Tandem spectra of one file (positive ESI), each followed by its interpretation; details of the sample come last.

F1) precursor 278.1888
m_z:278.1901, rel:1000, assignment:C20H24N+ (precursor)
m_z:233.1324, rel:262, assignment:C18H17+
m_z:191.0854, rel:152, assignment:C15H11+
m_z:117.0705, rel:125, assignment:C9H9+
m_z:218.1091, rel:89
m_z:105.0706, rel:83, assignment:C8H9+
m_z:91.0555, rel:81, assignment:C7H7+ benzyl/tropylium
m_z:205.1009, rel:65, assignment:C16H13+
m_z:203.0864, rel:59
m_z:179.0854, rel:59, assignment:C14H11+
m_z:155.0860, rel:56, assignment:C12H11+
m_z:178.0779, rel:53
m_z:234.1366, rel:48
m_z:204.0925, rel:47
m_z:192.0909, rel:43
m_z:129.0697, rel:34, assignment:C10H9+
m_z:217.1017, rel:28
m_z:193.1010, rel:22, assignment:C15H13+
Best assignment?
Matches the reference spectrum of Amitriptyline. Formula C20H23N, ion [M+H]+, structure CN(C)CCC=C1c2ccccc2CCc2ccccc21. Belongs to Benzenoids / Dibenzocycloheptenes. It comes off at 4.1 min.

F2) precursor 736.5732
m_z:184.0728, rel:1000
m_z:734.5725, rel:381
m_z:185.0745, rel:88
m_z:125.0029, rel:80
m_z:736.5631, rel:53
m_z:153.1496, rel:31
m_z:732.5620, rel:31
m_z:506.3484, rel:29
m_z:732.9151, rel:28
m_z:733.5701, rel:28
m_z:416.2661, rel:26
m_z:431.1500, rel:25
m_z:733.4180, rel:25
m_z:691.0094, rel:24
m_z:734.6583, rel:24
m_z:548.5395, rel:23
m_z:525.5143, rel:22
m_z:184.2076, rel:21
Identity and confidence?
No confident match or formula. It comes off at 5.5 min.

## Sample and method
Instrument: impact
Run details: method: C18 reverse phase, ESI positive, Maxis Impact HD; run type: standard
Title: Malawi Legume Study
Keywords: Stool, metabolomics
